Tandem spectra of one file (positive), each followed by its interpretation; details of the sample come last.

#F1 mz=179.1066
56.9652:1 58.0655:3 59.0494:2[C3H7O+] 67.0546:1 73.0288:1[C3H5O2+] 79.0544:2[C6H7+] 81.0702:2[C6H9+] 88.0218:4 91.0543:7[C7H7+] 93.0700:8[C7H9+] 95.0492:2[C6H7O+] 95.0855:1[C7H11+] 105.0338:1[C7H5O+] 105.0700:7[C8H9+] 107.0857:23[C8H11+] 109.0647:2[C7H9O+] 109.1010:2[C8H13+] 119.0492:11[C8H7O+] 119.0853:3[C9H11+] 121.0647:5[C8H9O+] 121.1011:3[C9H13+] 123.0804:2[C8H11O+] 123.1167:2[C9H15+] 131.0851:1 133.1011:35[C10H13+] 134.1042:4 135.0805:1 135.1167:2[C10H15+] 137.0594:2[C8H9O2+] 137.0961:2[C9H13O+] 140.0683:2 151.1115:2[C10H15O+] 161.0958:19[C11H13O+] 162.0998:2 177.1271:2 179.1065:100[C11H15O2+ precursor]
Annotation: Ion formula C11H15O2+; adduct and structure open. Possibly formed in the source. (p = 1.00). Elutes at 9.1 min.

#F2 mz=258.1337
66.0940:4 106.0864:8[C4H12NO2+] 120.0807:4[C8H10N+] 126.0551:4 140.0680:6 148.0754:12[C9H10NO+] 155.0349:4 166.0859:5[C9H12NO2+] 180.0653:8[C9H10NO3+] 180.1019:16[C10H14NO2+] 198.0755:25[C9H12NO4+] 202.9105:4 208.0969:52[C11H14NO3+] 209.0994:7 226.1076:100[C11H16NO4+] 227.1107:13 240.1230:13[C12H18NO4+]
Annotation: Tentative composition C12H20NO5+. (p = 0.82). Elutes at 8.2 min.
Chance of each structure for C12H19NO5 [M+H]+: dimethyl 1,2,6-trimethyl-4-oxopiperidine-3,5-dicarboxylate, COC(=O)C1C(=O)C(C(=O)OC)C(C)N(C)C1C 0.14 | not listed 0.86

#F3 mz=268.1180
69.0338:8[C4H5O+] 70.0655:2 73.0287:6[C3H5O2+] 80.9481:2 81.0702:2 88.0758:5[C4H10NO+] 113.0599:4[C6H9O2+] 114.0550:5[C5H8NO2+] 122.0597:3 124.0392:14[C6H6NO2+] 139.0387:10[C7H7O3+] 148.0757:8[C9H10NO+] 149.0235:8[C8H5O3+] 150.0548:8[C8H8NO2+] 166.0862:79[C9H12NO2+] 167.0333:4 167.0900:8 168.0654:100[C8H10NO3+] 169.0683:9 175.0390:3 181.0494:17[C9H9O4+] 182.0531:3 190.0856:2 192.0663:2 200.0917:4 208.0974:2 218.0815:2 236.0919:24[C12H14NO4+] 237.0943:4 250.1055:3 268.1179:36[C13H18NO5+ precursor]
Annotation: Likely formula C13H17NO5 ([M+H]+, ion C13H18NO5+). (p = 0.96). Elutes at 9.1 min.

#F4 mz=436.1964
107.0493:8[C7H7O+] 145.0643:9[C10H9O+] 159.0808:4 167.0702:48[C9H11O3+] 168.0732:5 173.0597:14[C11H9O2+] 181.0495:15[C9H9O4+] 182.0938:6 205.0853:6[C12H13O3+] 208.0733:13[C11H12O4+•] 210.0895:9 217.0844:5 221.0557:3 226.0833:10[C11H14O5+•] 263.1052:4 291.0998:5 315.0863:51 316.0901:10 323.1266:5[C20H19O4+] 328.0937:5 330.1095:100[C18H18O6+•] 331.1135:23 332.1212:4 333.8766:4 339.1230:6[C20H19O5+] 343.1178:12[C19H19O6+] 351.1229:12[C21H19O5+] 352.1260:4 369.1340:16[C21H21O6+] 383.1494:18[C22H23O6+] 391.9748:4 401.1589:51[C22H25O7+] 402.1628:12 419.1679:4[C22H27O8+]
Annotation: Likely formula C22H26O8 ([M+NH4]+, ion C22H30NO8+). (p = 0.98). Elutes at 8.8 min.
Chance of each structure for C22H26O8 [M+NH4]+: syringaresinol, COc1cc(C2OCC3C(c4cc(OC)c(O)c(OC)c4)OCC23)cc(OC)c1O 0.11 | not listed 0.89

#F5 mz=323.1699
55.0545:3 83.0493:7[C5H7O+] 89.0598:7[C4H9O2+] 101.0599:7[C5H9O2+] 111.0441:35[C6H7O2+] 112.0474:3 127.0750:2 129.0545:10[C6H9O3+] 155.0701:49[C8H11O3+] 156.0735:5 173.0807:53[C8H13O4+] 174.0841:5 199.0962:7 217.1068:100[C10H17O5+] 218.1103:15 261.1329:8[C12H21O6+] 323.1727:3[C14H27O8+ precursor]
Annotation: Ion formula C14H27O8+; adduct and structure open. Likely class: Fatty Acyls. (p = 0.98). Elutes at 8.4 min.

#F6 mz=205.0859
57.0703:7[C4H9+] 83.0493:2 95.0857:18 107.0856:3 111.0441:8[C6H7O2+] 115.0754:7 116.0529:6 119.0856:4[C9H11+] 121.0285:3 121.1010:3 123.0805:11[C8H11O+] 129.0543:5[C6H9O3+] 143.0703:3 147.1170:4 149.0232:100[C8H5O3+] 149.0960:9[C10H13O+] 150.0264:11 155.0703:4 161.1323:5 165.1267:3 173.0809:4 187.0966:4 189.1277:6
Annotation: Ion formula C12H13O3+; adduct and structure open. (p = 0.99). Elutes at 7.8 min.

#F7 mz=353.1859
82.9909:4 117.0622:4 123.9418:4 160.0757:92[C10H10NO+] 161.0786:11 194.1172:21[C11H16NO2+] 206.1174:7[C12H16NO2+] 206.7740:4 213.9529:4 222.2394:3 230.1398:9 353.1854:100[C21H25N2O3+ precursor]
Annotation: Ion formula C21H25N2O3+; adduct and structure open. (p = 0.98). Elutes at 8.8 min.
Chance of each structure for C21H24N2O3 [M+H]+: COc1ccc2c(CN3CCOC(COc4ccccc4)C3)c[nH]c2c1 0.08 | COc1ccc2[nH]cc(CN3CCOC(COc4ccccc4)C3)c2c1 0.03 | not listed 0.89

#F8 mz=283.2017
57.0703:12[C4H9+] 58.0654:5[C3H8N+] 59.0496:19[C3H7O+] 73.0288:3[C3H5O2+] 89.0601:14 95.0857:4[C7H11+] 103.0756:25[C5H11O2+] 109.1014:3 119.0859:3 121.1008:3 126.0550:13[C6H8NO2+] 133.0859:6 137.0960:9[C9H13O+] 140.0342:14[C6H6NO3+] 147.1014:11[C7H15O3+] 154.0496:14[C7H8NO3+] 154.1224:15[C9H16NO+] 155.1258:4 164.1072:5[C10H14NO+] 165.0909:6[C10H13O2+] 168.1023:3[C9H14NO2+] 182.1174:38[C10H16NO2+] 183.1202:3 192.1010:4 193.0868:3 193.1044:2 210.1124:69[C11H16NO3+] 211.1164:10 227.1397:3[C11H19N2O3+] 228.1227:6 229.1261:3 238.1799:2 248.1641:2 266.1754:3[C15H24NO3+] 267.1799:5 283.2014:100[C15H27N2O3+ precursor]
Annotation: Ion formula C15H27N2O3+; adduct and structure open. (p = 0.97). Elutes at 8.2 min.

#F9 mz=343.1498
52.9791:3 58.0143:2 63.0444:9[C2H7O2+] 89.0599:51[C4H9O2+] 107.0704:28[C4H11O3+] 133.0857:12[C6H13O3+] 147.0550:13[C8H7N2O+] 149.0708:10[C8H9N2O+] 175.0501:53[C9H7N2O2+] 176.0533:7 193.0608:43[C9H9N2O3+] 194.0641:4 198.8282:3 211.0710:5[C9H11N2O4+] 219.0762:40 220.0796:6 237.0869:100[C11H13N2O4+] 238.0910:16 255.0975:4 281.1134:62[C13H17N2O5+] 282.1167:8 299.1235:4 301.1405:31[C13H21N2O6+] 302.1452:7 325.1386:8[C15H21N2O6+] 327.2011:15 343.1511:18[C15H23N2O7+ precursor]
Annotation: Likely formula C15H22N2O7 ([M+H]+, ion C15H23N2O7+). Likely class: Benzene and substituted derivatives. (p = 0.94). Elutes at 9.1 min.

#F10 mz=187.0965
55.0546:10[C4H7+] 58.0655:4 59.0496:6[C3H7O+] 72.0447:5 72.0811:8 73.0653:6[C4H9O+] 81.0700:4 83.0494:15[C5H7O+] 83.0854:5[C6H11+] 84.9599:28 88.0216:14 88.0757:5 89.0235:5 99.0807:14[C6H11O+] 100.0758:8 101.0597:10[C5H9O2+] 102.9703:8 103.0393:5[C4H7O3+] 107.0856:8[C8H11+] 111.0441:37[C6H7O2+] 113.0595:6[C6H9O2+] 115.0754:13[C6H11O2+] 123.1165:4 127.0754:10[C7H11O2+] 128.1075:4 129.0547:13[C6H9O3+] 143.0702:6[C7H11O3+] 143.9968:6 153.0652:4 155.0700:100[C8H11O3+] 156.0737:10 156.1019:6 158.0961:4 167.1060:6 170.0964:4 187.0966:95[C9H15O4+ precursor]
Annotation: Ion formula C9H15O4+; adduct and structure open. (p = 0.99). Elutes at 7.9 min.

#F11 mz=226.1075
56.0499:18[C3H6N+] 69.0338:5[C4H5O+] 72.0811:8[C4H10N+] 84.9596:23 90.9768:18 95.0859:8[C7H11+] 96.0450:5[C5H6NO+] 99.0442:20[C5H7O2+] 101.9498:14 107.0857:6[C8H11+] 110.0967:33[C7H12N+] 119.9604:8 123.0805:6[C8H11O+] 126.0551:10[C6H8NO2+] 127.0393:5[C6H7O3+] 128.0707:6[C6H10NO2+] 137.9714:6 143.9966:7 148.0755:14[C9H10NO+] 152.0701:7[C8H10NO2+] 160.9870:10 162.0071:21 166.0495:9[C8H8NO3+] 166.0860:19[C9H12NO2+] 167.0551:5 171.1017:5[C9H15O3+] 178.9977:7 180.1007:10 191.1059:6 194.0812:100[C10H12NO3+] 194.1160:5 195.0848:13 198.0761:26[C9H12NO4+] 208.0968:7[C11H14NO3+] 209.1641:5 226.1075:90[C11H16NO4+ precursor]
Annotation: Ion formula C11H16NO4+; adduct and structure open. (p = 0.99). Elutes at 8.0 min.

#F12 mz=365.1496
305.1281:100[C19H17N2O2+] 306.1313:23 315.1117:3 333.1230:15[C20H17N2O3+] 334.1258:4 347.1387:3 365.1491:90[C21H21N2O4+ precursor]
Annotation: Likely formula C21H20N2O4 ([M+H]+, ion C21H21N2O4+). (p = 0.97). Elutes at 8.2 min.
Chance of each structure for C21H20N2O4 [M+H]+: CCC(O)(C(=O)OC)c1cc2n(c(=O)c1C)Cc1cc3ccccc3nc1-2 0.10 | CCC1(O)c2cc3n(c(=O)c2COC1OC)Cc1cc2ccccc2nc1-3 0.05 | not listed 0.85

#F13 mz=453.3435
60.9508:1 69.0701:3[C5H9+] 96.0809:17[C6H10N+] 96.8818:1 113.1074:11[C6H13N2+] 114.0914:50[C6H12NO+] 115.0948:4 132.1013:1 208.1799:2[C12H22N3+] 209.1647:42[C12H21N2O+] 210.1499:1 210.1676:6 226.1912:10[C12H24N3O+] 227.1754:5[C12H23N2O2+] 227.1956:2 228.1592:8[C12H22NO3+] 229.1642:1 318.9319:1 321.2640:2 322.2480:22[C18H32N3O2+] 323.2525:5 336.0400:1 339.2756:3[C18H35N4O2+] 340.2594:4[C18H34N3O3+] 413.2668:3 414.2644:1 435.3329:37[C24H43N4O3+] 436.3356:14 453.3434:100[C24H45N4O4+ precursor]
Annotation: Ion formula C24H45N4O4+; adduct and structure open. (p = 0.99). Elutes at 8.7 min.

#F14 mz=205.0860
57.0704:9[C4H9+] 85.0287:19[C4H5O2+] 109.1012:3 116.0531:7 121.0283:3 121.1010:3 123.1168:22 136.0616:4 147.0802:2 149.0232:100[C8H5O3+] 149.0959:8[C10H13O+] 150.0266:9 189.1271:4
Annotation: Ion formula C12H13O3+; adduct and structure open. (p = 0.98). Elutes at 8.5 min.

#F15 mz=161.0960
55.0547:3 57.0704:4 72.0447:44 72.0811:41 72.9375:3 73.0844:4 84.0814:2 84.9599:25 88.0220:5 89.0597:5 91.0542:11[C7H7+] 93.0700:5[C7H9+] 101.0599:4 102.9705:5 104.0699:3 105.0700:46[C8H9+] 106.0730:5 114.0553:14 119.0856:7[C9H11+] 120.9805:4 126.1278:7 131.0853:9[C10H11+] 133.0647:7[C9H9O+] 133.1012:100[C10H13+] 134.1044:11 143.0855:6[C11H11+] 146.0726:4 159.0999:6 159.1136:5 161.0959:89[C11H13O+ precursor]
Annotation: Ion formula C11H13O+; adduct and structure open. Possibly formed in the source. (p = 0.96). Elutes at 9.2 min.

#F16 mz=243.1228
67.0547:4[C5H7+] 72.0812:8 79.0546:27[C6H7+] 81.0700:8[C6H9+] 91.0545:13[C7H7+] 93.0699:7[C7H9+] 95.0857:10[C7H11+] 103.8998:4 105.0700:26[C8H9+] 107.0495:4[C7H7O+] 107.0856:33[C8H11+] 107.9670:4 108.0891:5 109.0651:18[C7H9O+] 121.1015:5[C9H13+] 123.0804:9[C8H11O+] 125.0595:11[C7H9O2+] 127.0754:5[C7H11O2+] 133.0648:20[C9H9O+] 135.0437:6 135.0805:45[C9H11O+] 136.0839:4 137.0601:6[C8H9O2+] 149.0594:4 151.0753:16[C9H11O2+] 152.0793:4 153.0549:5[C8H9O3+] 155.0700:6[C8H11O3+] 161.0600:10[C10H9O2+] 167.0701:13[C9H11O3+] 179.0704:31[C10H11O3+] 197.0808:100[C10H13O4+] 198.0845:12 207.1005:5[C12H15O3+] 225.1123:25[C12H17O4+] 243.1227:15[C12H19O5+ precursor]
Annotation: Likely formula C12H18O5 ([M+H]+, ion C12H19O5+). (p = 0.97). Elutes at 8.1 min.

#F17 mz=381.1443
70.9475:3 124.0420:3 162.9058:4 184.9790:4 303.1132:5[C19H15N2O2+] 305.1294:8[C19H17N2O2+] 363.1354:8[C21H19N2O4+] 381.1452:100[C21H21N2O5+ precursor]
Annotation: Ion formula C21H21N2O5+; adduct and structure open. (p = 0.90). Elutes at 9.1 min.
Chance of each structure for C21H20N2O5 [M+H]+: CCC(O)(C(=O)OC)c1cc2n(c(=O)c1CO)Cc1cc3ccccc3nc1-2 0.10 | not listed 0.90

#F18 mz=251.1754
57.0701:2[C4H9+] 59.0496:1[C3H7O+] 80.9479:1 81.0701:1[C6H9+] 89.0597:1 93.1311:1 98.9843:7 103.0391:1 104.1071:3[C5H14NO+] 107.9135:1 110.0260:1 122.0964:12[C8H12N+] 123.0998:1 136.0616:2 140.1069:3[C8H14NO+] 150.0912:20[C9H12NO+] 151.0947:2 167.1178:3[C9H15N2O+] 167.8292:1 168.1023:2[C9H14NO2+] 174.9922:1 191.1176:4[C11H15N2O+] 195.1128:13[C10H15N2O2+] 196.1159:1 205.1699:4[C13H21N2+] 209.1143:1 211.0683:2 233.1648:18[C14H21N2O+] 234.1674:3 251.1754:100[C14H23N2O2+ precursor]
Annotation: Likely formula C14H22N2O2 ([M+H]+, ion C14H23N2O2+). (p = 0.91). Elutes at 8.3 min.

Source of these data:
Species: Mitragyna speciosa
Instrument: Q Exactive Plus
This injection: strain: red vein; material: leaf; method: positive mode, Q Exactive Plus
Data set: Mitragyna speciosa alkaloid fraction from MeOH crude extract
